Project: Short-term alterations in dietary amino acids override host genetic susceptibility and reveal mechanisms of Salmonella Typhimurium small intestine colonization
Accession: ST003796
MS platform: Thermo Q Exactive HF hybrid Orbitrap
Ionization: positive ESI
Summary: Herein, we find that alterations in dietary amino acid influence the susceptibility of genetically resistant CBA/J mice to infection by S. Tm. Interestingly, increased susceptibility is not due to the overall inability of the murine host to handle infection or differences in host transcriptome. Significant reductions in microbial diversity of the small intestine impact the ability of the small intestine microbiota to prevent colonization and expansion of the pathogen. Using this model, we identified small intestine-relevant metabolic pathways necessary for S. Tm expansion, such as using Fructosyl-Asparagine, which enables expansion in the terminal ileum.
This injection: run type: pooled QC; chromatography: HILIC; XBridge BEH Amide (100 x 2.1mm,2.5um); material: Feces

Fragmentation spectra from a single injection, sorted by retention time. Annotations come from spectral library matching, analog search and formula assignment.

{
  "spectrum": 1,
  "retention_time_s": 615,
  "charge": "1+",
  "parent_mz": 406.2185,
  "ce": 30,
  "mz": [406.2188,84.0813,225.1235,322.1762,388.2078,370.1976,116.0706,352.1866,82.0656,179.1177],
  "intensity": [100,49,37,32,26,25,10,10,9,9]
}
Ion C17H32N3O8+, likely [M+H]+ of C17H31N3O8; structure open. Likely class: Carboxylic acids and derivatives. (p = 0.98).
Peaks:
m/z 82.0656 C5H8N+
m/z 84.0813 C5H10N+
m/z 116.0706 C5H10NO2+
m/z 179.1177 C10H15N2O+
m/z 225.1235 C11H17N2O3+ (C6H15NO5 lost)
m/z 322.1762 C16H24N3O4+ (CH8O4 lost)
m/z 352.1866 C17H26N3O5+ (3 H2O lost)
m/z 370.1976 C17H28N3O6+ (2 H2O lost)
m/z 388.2078 C17H30N3O7+ (H2O lost)
m/z 406.2188 C17H32N3O8+ (precursor)
Candidates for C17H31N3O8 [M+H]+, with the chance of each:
NC(CCCCNCC(=O)C(O)C(O)C(O)CO)C(=O)N1CCCC1C(=O)O (in silico) (8%)
NCCCCC(NCC(=O)C(O)C(O)C(O)CO)C(=O)N1CCCC1C(=O)O (in silico) (4%)
NC(CCCCNCC1(O)OC(CO)C(O)C1O)C(=O)N1CCCC1C(=O)O (in silico) (3%)
something else (85%)

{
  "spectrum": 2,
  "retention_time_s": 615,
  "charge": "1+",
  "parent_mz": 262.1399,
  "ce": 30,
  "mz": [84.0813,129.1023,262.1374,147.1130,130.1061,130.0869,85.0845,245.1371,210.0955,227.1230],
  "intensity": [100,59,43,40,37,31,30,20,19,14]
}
Tentative: Alpha-Aspartyl-lysine (C10H19N3O5, [M+H]+), NCCCCC(NC(=O)C(N)CC(=O)O)C(=O)O, or a close isomer.
Peaks:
m/z 84.0813 C5H10N+ (C5H10N2O5 lost)
m/z 129.1023 C6H13N2O+ (C4H7NO4 lost)
m/z 130.0869 C6H12NO2+ (C4H8N2O3 lost)
m/z 147.1130 C6H15N2O2+ (C4H5NO3 lost)
m/z 262.1374 C10H20N3O5+ (precursor)

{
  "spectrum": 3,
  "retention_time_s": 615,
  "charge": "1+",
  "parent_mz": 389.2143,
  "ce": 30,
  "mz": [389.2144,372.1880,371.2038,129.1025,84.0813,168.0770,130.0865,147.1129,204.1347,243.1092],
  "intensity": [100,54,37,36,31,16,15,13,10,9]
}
Ion C15H29N6O6+, likely [M+H]+ of C15H28N6O6; structure open. Likely class: Polypeptides. (p = 1.00).
Peaks:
m/z 84.0813 C5H10N+
m/z 129.1025 C6H13N2O+
m/z 130.0865 C6H12NO2+
m/z 147.1129 C6H15N2O2+
m/z 168.0770 C7H10N3O2+
m/z 204.1347 C8H18N3O3+ (C7H11N3O3 lost)
m/z 243.1092 C9H15N4O4+ (C6H14N2O2 lost)
m/z 371.2038 C15H27N6O5+ (H2O lost)
m/z 372.1880 C15H26N5O6+ (NH3 lost)
m/z 389.2144 C15H29N6O6+ (precursor)
Candidates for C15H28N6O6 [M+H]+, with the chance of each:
NCCCCC(NC(=O)CNC(=O)CNC(=O)C(N)CCC(N)=O)C(=O)O (in silico) (20%)
something else (80%)

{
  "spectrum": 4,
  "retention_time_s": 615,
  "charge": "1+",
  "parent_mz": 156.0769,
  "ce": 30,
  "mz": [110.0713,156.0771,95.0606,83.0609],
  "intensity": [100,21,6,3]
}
The ion is C6H10N3O2+. Likely class: Carboxylic acids and derivatives. Possibly formed in the source. (p = 1.00).
Peaks:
m/z 95.0606 C5H7N2+ (CH3NO2 lost)
m/z 110.0713 C5H8N3+ (CH2O2 lost)
m/z 156.0771 C6H10N3O2+ (precursor)

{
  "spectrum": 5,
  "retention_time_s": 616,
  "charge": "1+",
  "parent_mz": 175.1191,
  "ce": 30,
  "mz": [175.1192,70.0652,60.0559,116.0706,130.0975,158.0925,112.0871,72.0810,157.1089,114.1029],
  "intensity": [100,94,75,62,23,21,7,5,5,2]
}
Level 2: Arginine | C6H14N4O2 | [M+H]+ | N=C(N)NCCCC(N)C(=O)O.
Peaks:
m/z 70.0652 C4H8N+ (C2H7N3O2 lost)
m/z 72.0810 C4H10N+ (C2H5N3O2 lost)
m/z 112.0871 C5H10N3+ (CH5NO2 lost)
m/z 114.1029 C5H12N3+ (CH3NO2 lost)
m/z 116.0706 C5H10NO2+ (piece *CCCC(N)C(=O)O)
m/z 130.0975 C5H12N3O+ (CH3NO lost)
m/z 157.1089 C6H13N4O+ (H2O lost)
m/z 158.0925 C6H12N3O2+ (NH3 lost)
m/z 175.1192 C6H15N4O2+ (precursor)
